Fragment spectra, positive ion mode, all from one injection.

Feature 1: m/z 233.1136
{"mz_array": [55.0552, 70.0297, 72.0816, 74.0245, 118.0867, 141.1023, 187.1083, 189.0458, 194.9412, 233.1134], "intensity_array": [13, 35, 100, 32, 30, 9, 41, 5, 7, 18], "assignment": ["C4H7+", "C3H4NO+", "C4H10N+", "C2H4NO2+", "C5H12NO2+", "C7H13N2O+ (loss of C2H4O4)", "C8H15N2O3+ (loss of CH2O2)", "", "", "precursor"]}
Call: Ion C9H17N2O5+, likely [M+H]+ of C9H16N2O5; structure open. Retention time: 2.0 min.
Candidates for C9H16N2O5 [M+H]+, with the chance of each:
  CC(C)C(NC(=O)CC(N)C(=O)O)C(=O)O, p=0.46
  Aspartyl-Valine, CC(C)C(NC(=O)C(N)CC(=O)O)C(=O)O, p=0.17
  other, p=0.37

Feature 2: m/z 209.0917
{"mz_array": [74.0242, 94.0654, 99.0077, 118.0652, 120.0443, 136.0754, 146.0598, 150.0546, 174.0546, 192.0650], "intensity_array": [23, 100, 13, 24, 25, 32, 54, 22, 25, 44], "assignment": ["C2H4NO2+", "C6H8N+", "C4H3O3+", "C8H8N+ (loss of C2H5NO3)", "C7H6NO+ (loss of C3H7NO2)", "C8H10NO+ (loss of C2H3NO2)", "C9H8NO+ (loss of CH5NO2)", "", "", ""]}
Call: The ion is C10H13N2O3+. Another ion of the same compound would help confirm this. Retention time: 3.3 min.

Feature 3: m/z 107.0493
{"mz_array": [55.9990, 79.0547, 91.0546, 97.0076, 107.0490], "intensity_array": [6, 100, 5, 34, 26], "assignment": ["", "C6H7+ (loss of CO)", "", "", "precursor"]}
Call: The ion is C7H7O+. Retention time: 3.7 min.

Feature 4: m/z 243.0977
{"mz_array": [69.0343, 81.0342, 99.0445, 110.0240, 117.0549, 127.0504], "intensity_array": [5, 7, 10, 7, 16, 100], "assignment": ["C4H5O+", "C5H5O+", "C5H7O2+", "C5H4NO2+", "C5H9O3+ from *C1CC(O)C(CO)O1", "C5H7N2O2+ from *n1cc(C)c(O)nc1=O"]}
Call: Putatively Thymidine (C10H14N2O5, [M+H]+): Cc1cn(C2CC(O)C(CO)O2)c(=O)nc1O No standard was run, so an isomer is possible. (Nucleosides, nucleotides, and analogues > Pyrimidine nucleosides). Retention time: 4.3 min.

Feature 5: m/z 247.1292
{"mz_array": [70.0295, 74.0244, 86.0971, 88.0403, 132.1023, 201.1236, 247.1291], "intensity_array": [34, 24, 100, 6, 22, 46, 15], "assignment": ["C3H4NO+", "C2H4NO2+", "C5H12N+", "C3H6NO2+", "C6H14NO2+", "C9H17N2O3+ (loss of CH2O2)", "precursor"]}
Call: Ion C10H19N2O5+, likely [M+H]+ of C10H18N2O5; structure open. Retention time: 4.5 min.
Candidates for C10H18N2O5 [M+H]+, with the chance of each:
  beta-Aspartylleucine, CC(C)CC(NC(=O)CC(N)C(=O)O)C(=O)O, p=0.43
  Asp-Ile, CCC(C)C(NC(=O)C(N)CC(=O)O)C(=O)O, p=0.03
  other, p=0.54

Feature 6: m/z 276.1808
{"mz_array": [60.0816, 69.0706, 85.0291, 103.0395, 115.0760, 145.0498, 276.1803], "intensity_array": [16, 9, 100, 6, 6, 8, 61], "assignment": ["C3H10N+", "C5H9+", "C4H5O2+", "C4H7O3+", "C6H11O2+", "C6H9O4+", "precursor"]}
Call: CAR 6:0;O, C13H25NO5, [M+H]+; acylcarnitine by its class-specific fragments. Only the carbons, unsaturation and extra oxygens of the chain are known. Retention time: 4.6 min.

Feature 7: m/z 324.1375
{"mz_array": [91.0547, 106.0656, 114.0376, 128.0531, 147.0916, 160.0426, 174.0586, 175.0867, 307.1113, 324.1376], "intensity_array": [15, 65, 14, 28, 16, 21, 19, 18, 22, 100], "assignment": ["C7H7+", "C7H8N+", "C5H8NS+", "C6H10NS+", "C9H11N2+", "C6H10NO2S+", "C7H12NO2S+", "C10H11N2O+", "C15H19N2O3S+ (loss of NH3)", "precursor"]}
Call: The ion is C15H22N3O3S+. Retention time: 4.6 min.

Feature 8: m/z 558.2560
{"mz_array": [56.0504, 74.0609, 83.0611, 84.0451, 84.0815, 101.0713, 120.0811, 136.0759, 176.1069, 558.2557], "intensity_array": [21, 28, 22, 58, 20, 31, 100, 21, 18, 71], "assignment": ["C3H6N+", "C3H8NO+", "C4H7N2+", "C4H6NO+", "C5H10N+", "C4H9N2O+", "C8H10N+", "C8H10NO+", "C11H14NO+", "precursor"]}
Call: Ion C27H36N5O8+, likely [M+H]+ of C27H35N5O8; structure open. Retention time: 4.7 min.
Candidates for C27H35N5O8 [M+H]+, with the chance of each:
  CC(O)C(NC(=O)C(N)Cc1ccccc1)C(=O)NC(CCC(N)=O)C(=O)NC(Cc1ccc(O)cc1)C(=O)O (in silico), p=0.12
  other, p=0.88

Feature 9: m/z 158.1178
{"mz_array": [56.0504, 69.0707, 74.0244, 95.0861, 97.0081, 106.9924, 112.1125, 125.0027, 158.1172], "intensity_array": [10, 19, 8, 23, 9, 8, 100, 16, 8], "assignment": ["C3H6N+", "C5H9+ (loss of C3H7NO2)", "", "C7H11+ (loss of CH5NO2)", "", "", "C7H14N+ (loss of CH2O2)", "", "precursor"]}
Call: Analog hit: cycloleucine | NC1(C(=O)O)CCCC1 | [M+H]+ | delta +28.0313 | +C2H4. 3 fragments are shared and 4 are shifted. Formula C8H15NO2, [M+H]+. The scaffold is a hypothesis. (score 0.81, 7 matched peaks). Retention time: 4.7 min.

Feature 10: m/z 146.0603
{"mz_array": [100.0480, 100.1129, 118.0655, 118.0865, 146.0602], "intensity_array": [4, 3, 20, 11, 100], "assignment": ["", "", "C8H8N+ (loss of CO)", "", "precursor"]}
Call: The ion is C9H8NO+. May be an in-source fragment. Retention time: 4.7 min.

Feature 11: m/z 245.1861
{"mz_array": [60.0816, 69.0706, 70.0295, 85.0291, 86.0971, 91.0550, 103.0548, 182.0606, 200.0704, 245.1866], "intensity_array": [6, 10, 5, 45, 100, 5, 8, 5, 12, 7], "assignment": ["C3H10N+", "C5H9+", "C3H4NO+", "C4H5O2+", "C5H12N+", "C7H7+", "C8H7+", "", "", "precursor"]}
Call: The ion is C12H25N2O3+. Retention time: 4.8 min.

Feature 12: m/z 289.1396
{"mz_array": [60.0453, 70.0295, 86.0971, 88.0399, 132.1021, 158.0449, 201.1238, 243.1340, 289.1389], "intensity_array": [4, 25, 100, 27, 29, 6, 9, 5, 8], "assignment": ["C2H6NO+", "C3H4NO+", "C5H12N+", "C3H6NO2+", "C6H14NO2+", "C6H8NO4+", "C9H17N2O3+ (loss of C3H4O3)", "C11H19N2O4+ (loss of CH2O2)", "precursor"]}
Call: Ion C12H21N2O6+, likely [M+H]+ of C12H20N2O6; structure open. Retention time: 5.0 min.

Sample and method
Organism: Mus musculus
Mass spectrometer: Q Exactive
Preparation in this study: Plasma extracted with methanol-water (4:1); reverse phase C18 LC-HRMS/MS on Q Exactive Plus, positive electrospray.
Run details: treatment: antibiotics; health: healthy; extract: methanol-water (4:1); strain: C57Bl/6j; material: blood plasma; method: C18 positive, Q Exactive Plus
Project: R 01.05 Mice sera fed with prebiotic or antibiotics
Tags: C57Bl/6, Mice, plasma
MassIVE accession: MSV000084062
